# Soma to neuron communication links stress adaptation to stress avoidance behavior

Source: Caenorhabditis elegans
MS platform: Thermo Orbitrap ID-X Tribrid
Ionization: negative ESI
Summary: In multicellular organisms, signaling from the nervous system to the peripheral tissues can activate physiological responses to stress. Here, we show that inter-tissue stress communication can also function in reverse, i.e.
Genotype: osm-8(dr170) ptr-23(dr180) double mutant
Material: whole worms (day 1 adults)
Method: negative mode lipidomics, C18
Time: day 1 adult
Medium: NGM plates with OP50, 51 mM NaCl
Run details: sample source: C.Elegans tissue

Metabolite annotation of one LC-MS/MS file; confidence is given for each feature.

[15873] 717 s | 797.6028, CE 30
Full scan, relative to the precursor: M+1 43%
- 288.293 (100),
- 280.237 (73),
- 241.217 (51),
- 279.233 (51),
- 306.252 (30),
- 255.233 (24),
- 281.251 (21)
Not annotated.

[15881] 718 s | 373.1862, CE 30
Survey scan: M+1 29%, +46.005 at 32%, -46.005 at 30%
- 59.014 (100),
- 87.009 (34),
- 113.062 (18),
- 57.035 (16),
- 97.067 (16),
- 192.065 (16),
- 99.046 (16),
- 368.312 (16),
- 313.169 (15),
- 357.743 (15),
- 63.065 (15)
Ion formula C18H29O8-; adduct and structure open. Estimated probability 0.98.
Fragment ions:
  99.046 = C5H7O2-
  97.067 = C6H9O-
  87.009 = C3H3O3-
  59.014 = C2H3O2-
  57.035 = C3H5O-

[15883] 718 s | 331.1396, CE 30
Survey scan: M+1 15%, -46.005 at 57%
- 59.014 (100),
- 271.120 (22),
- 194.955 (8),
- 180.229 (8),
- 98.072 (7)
Ion formula C15H23O8-; adduct and structure open. Estimated probability 0.98.
Fragment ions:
  59.014 = C2H3O2-

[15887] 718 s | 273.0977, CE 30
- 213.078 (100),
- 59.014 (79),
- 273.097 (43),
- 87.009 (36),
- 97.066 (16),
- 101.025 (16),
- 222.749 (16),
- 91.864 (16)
Ion formula C12H17O7-; adduct and structure open. Estimated probability 0.99.
Fragment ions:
  273.097 = C12H17O7- precursor
  213.078 = C10H13O5- (C2H4O2 lost)
  101.025 = C4H5O3-
  97.066 = C6H9O-
  87.009 = C3H3O3-
  59.014 = C2H3O2-

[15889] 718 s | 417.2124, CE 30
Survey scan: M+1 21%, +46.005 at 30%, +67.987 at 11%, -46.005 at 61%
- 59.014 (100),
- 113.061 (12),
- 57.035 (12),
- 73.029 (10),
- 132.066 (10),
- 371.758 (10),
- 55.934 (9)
Ion formula C20H33O9-; adduct and structure open. Estimated probability 0.95.
Fragment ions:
  113.061 = C6H9O2-
  73.029 = C3H5O2-
  59.014 = C2H3O2-
  57.035 = C3H5O-

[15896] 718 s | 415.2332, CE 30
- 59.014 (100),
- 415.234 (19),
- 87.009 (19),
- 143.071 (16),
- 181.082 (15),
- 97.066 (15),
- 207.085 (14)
Ion formula C21H35O8-; adduct and structure open. Estimated probability 0.98.
Fragment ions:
  415.234 = C21H35O8- precursor
  143.071 = C7H11O3-
  97.066 = C6H9O-
  87.009 = C3H3O3-
  59.014 = C2H3O2-

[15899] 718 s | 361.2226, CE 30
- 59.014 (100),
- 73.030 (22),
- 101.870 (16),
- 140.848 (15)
Ion formula C18H33O7-; adduct and structure open. Estimated probability 0.98.
Fragment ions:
  73.030 = C3H5O2-
  59.014 = C2H3O2-

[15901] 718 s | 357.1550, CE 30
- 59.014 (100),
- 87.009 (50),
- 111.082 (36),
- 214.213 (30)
Ion formula C17H25O8-; adduct and structure open. Estimated probability 0.91.
Fragment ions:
  111.082 = C7H11O-
  87.009 = C3H3O3-
  59.014 = C2H3O2-

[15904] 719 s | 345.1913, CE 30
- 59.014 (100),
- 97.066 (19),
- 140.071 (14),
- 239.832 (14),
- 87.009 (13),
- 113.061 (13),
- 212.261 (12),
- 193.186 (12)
Ion formula C17H29O7-; adduct and structure open. Estimated probability 0.97.
Fragment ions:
  113.061 = C6H9O2-
  97.066 = C6H9O-
  87.009 = C3H3O3-
  59.014 = C2H3O2-

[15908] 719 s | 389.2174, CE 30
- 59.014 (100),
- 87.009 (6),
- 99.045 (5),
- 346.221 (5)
Ion formula C19H33O8-; adduct and structure open. Estimated probability 0.95.
Fragment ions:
  99.045 = C5H7O2-
  87.009 = C3H3O3-
  59.014 = C2H3O2-

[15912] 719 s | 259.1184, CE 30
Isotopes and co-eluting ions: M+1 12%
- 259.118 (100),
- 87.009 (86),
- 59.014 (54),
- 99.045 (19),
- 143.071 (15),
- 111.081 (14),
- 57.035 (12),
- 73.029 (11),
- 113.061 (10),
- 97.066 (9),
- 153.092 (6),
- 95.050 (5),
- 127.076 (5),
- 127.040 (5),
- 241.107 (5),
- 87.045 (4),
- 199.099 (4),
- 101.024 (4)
Ion formula C12H19O6-; adduct and structure open. Estimated probability 0.99.
Fragment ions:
  259.118 = C12H19O6- precursor
  241.107 = C12H17O5- (H2O lost)
  153.092 = C9H13O2-
  143.071 = C7H11O3-
  127.076 = C7H11O2-
  127.040 = C6H7O3-
  113.061 = C6H9O2-
  111.081 = C7H11O-
  101.024 = C4H5O3-
  99.045 = C5H7O2-
  97.066 = C6H9O-
  95.050 = C6H7O-
  87.045 = C4H7O2-
  87.009 = C3H3O3-
  73.029 = C3H5O2-
  59.014 = C2H3O2-
  57.035 = C3H5O-

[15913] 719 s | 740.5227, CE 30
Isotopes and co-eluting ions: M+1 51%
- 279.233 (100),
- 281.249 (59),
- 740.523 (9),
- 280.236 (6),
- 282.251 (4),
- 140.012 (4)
phosphatidylethanolamine; PE 18:1_18:2; C41H76NO8P; [M-H]-. Double-bond positions are not determined.
Fragment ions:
  740.523 = C41H75NO8P- precursor
  281.249 = C18H33O2-
  279.233 = C18H31O2-
  140.012 = C2H7NO4P-
